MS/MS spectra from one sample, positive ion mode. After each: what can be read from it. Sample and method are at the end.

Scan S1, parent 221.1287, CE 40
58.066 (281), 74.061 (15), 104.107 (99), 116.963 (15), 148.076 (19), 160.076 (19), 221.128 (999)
Ion C12H17N2O2+, likely [M+H]+ of C12H16N2O2; structure open. Retention 1.5 min.
Annotated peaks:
  58.066 = C3H8N+
  74.061 = C3H8NO+
  148.076 = C9H10NO+ (C3H7NO lost)
  160.076 = C10H10NO+ (C2H7NO lost)
  221.128 = precursor
Possible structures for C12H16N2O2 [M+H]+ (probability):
  O=c1cccc2n1CC1CC2CN(CO)C1: 0.46
  C[N+]1([O-])CC2CC(C1)c1cccc(=O)n1C2: 0.03
  none of these: 0.51

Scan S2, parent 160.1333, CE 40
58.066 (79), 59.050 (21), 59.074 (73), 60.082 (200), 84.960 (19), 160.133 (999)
The ion is C8H18NO2+. Retention 1.6 min.
Annotated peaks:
  58.066 = C3H8N+
  59.050 = C3H7O+
  60.082 = C3H10N+
  160.133 = precursor

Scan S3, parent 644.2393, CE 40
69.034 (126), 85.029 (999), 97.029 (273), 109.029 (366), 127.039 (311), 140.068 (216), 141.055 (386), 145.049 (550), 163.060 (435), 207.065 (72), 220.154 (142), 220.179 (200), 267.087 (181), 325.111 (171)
Ion C25H42NO18+, likely [M+NH4]+ of C25H38O18; structure open. Retention 1.6 min.
Annotated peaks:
  69.034 = C4H5O+
  85.029 = C4H5O2+
  97.029 = C5H5O2+
  109.029 = C6H5O2+
  127.039 = C6H7O3+
  141.055 = C7H9O3+
  145.049 = C6H9O4+
  163.060 = C6H11O5+
  207.065 = C11H11O4+
  267.087 = C13H15O6+
  325.111 = C22H15NO2+•
Possible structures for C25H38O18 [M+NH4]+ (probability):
  COc1cc(O)ccc1OC1OC(COC2OC(COC3OC(CO)C(O)C(O)C3O)C(O)C(O)C2O)C(O)C(O)C1O: 0.07
  COc1cc(OC2OC(COC3OC(COC4OC(CO)C(O)C(O)C4O)C(O)C(O)C3O)C(O)C(O)C2O)ccc1O: 0.07
  COc1ccc(OC2OC(COC3OC(COC4OC(CO)C(O)C(O)C4O)C(O)C(O)C3O)C(O)C(O)C2O)cc1O: 0.06
  none of these: 0.80

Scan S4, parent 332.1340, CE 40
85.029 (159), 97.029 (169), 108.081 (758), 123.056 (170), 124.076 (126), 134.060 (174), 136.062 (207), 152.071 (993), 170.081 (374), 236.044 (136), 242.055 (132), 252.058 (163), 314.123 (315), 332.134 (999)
Ion C14H22NO8+, likely [M+H]+ of C14H21NO8; structure open. Retention 1.6 min.
Annotated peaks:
  85.029 = C4H5O2+
  97.029 = C5H5O2+
  108.081 = C7H10N+
  124.076 = C7H10NO+
  134.060 = C8H8NO+
  136.062 = C4H10NO4+
  152.071 = C8H10NO2+
  170.081 = C8H12NO3+
  314.123 = C14H20NO7+ (H2O lost)
  332.134 = precursor

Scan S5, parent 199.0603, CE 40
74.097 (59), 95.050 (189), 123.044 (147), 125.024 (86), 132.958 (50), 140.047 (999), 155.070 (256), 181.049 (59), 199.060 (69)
[M+H]+, C9H10O5, c1(OC)cc(C(=O)O)cc(OC)c1O, Syringic acid [level 2]. Class: Benzene and substituted derivatives. Retention 1.6 min.
Annotated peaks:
  95.050 = C6H7O+
  123.044 = C7H7O2+ (C2H4O3 lost)
  125.024 = C6H5O3+ (C3H6O2 lost)
  140.047 = C7H8O3+•
  155.070 = C8H11O3+ (CO2 lost)
  181.049 = C9H9O4+ (H2O lost)
  199.060 = precursor

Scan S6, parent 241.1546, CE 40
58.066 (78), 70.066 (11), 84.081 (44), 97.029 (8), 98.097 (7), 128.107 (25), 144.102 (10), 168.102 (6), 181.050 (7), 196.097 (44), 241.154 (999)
The ion is C12H21N2O3+. Likely class: Carboxylic acids and derivatives. Retention 1.6 min.
Annotated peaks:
  58.066 = C3H8N+
  70.066 = C4H8N+
  84.081 = C5H10N+
  97.029 = C5H5O2+
  98.097 = C6H12N+
  128.107 = C7H14NO+
  144.102 = C7H14NO2+ (C5H7NO lost)
  168.102 = C9H14NO2+ (C3H7NO lost)
  196.097 = C10H14NO3+ (C2H7N lost)
  241.154 = precursor
Possible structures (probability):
  N,N-dimethyl-prolyl-proline, C[N+]1(C)CCCC1C(=O)N1CCCC1C(=O)O as [M]+: 0.30
  CN(C)CCC=CC(=O)N1CCCC1C(=O)O as [M+H]+ (in silico): 0.03
  none of these: 0.67

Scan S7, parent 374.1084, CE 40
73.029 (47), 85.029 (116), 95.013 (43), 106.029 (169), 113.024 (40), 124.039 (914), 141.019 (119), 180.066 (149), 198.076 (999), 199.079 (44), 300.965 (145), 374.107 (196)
The ion is C15H20NO10+. Likely class: Organooxygen compounds. Retention 1.6 min.
Annotated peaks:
  73.029 = C3H5O2+
  85.029 = C4H5O2+
  95.013 = C5H3O2+
  106.029 = C6H4NO+
  113.024 = C5H5O3+
  124.039 = C6H6NO2+
  141.019 = C6H5O4+
  180.066 = C9H10NO3+
  198.076 = C9H12NO4+
  374.107 = precursor

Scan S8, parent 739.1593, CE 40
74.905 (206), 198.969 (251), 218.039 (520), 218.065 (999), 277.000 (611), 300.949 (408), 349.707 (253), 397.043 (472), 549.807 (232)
Unknown. Retention 1.6 min.

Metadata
Organism: Triticum aestivum
Instrument: Thermo Q Exactive HF-X Orbitrap
Extract: 80% methanol
Method: positive polarity, C18
Material: grain
Strain: Zhengmai 7698
Run details: cultivar: ZM7698; sample source: wheat grains
Data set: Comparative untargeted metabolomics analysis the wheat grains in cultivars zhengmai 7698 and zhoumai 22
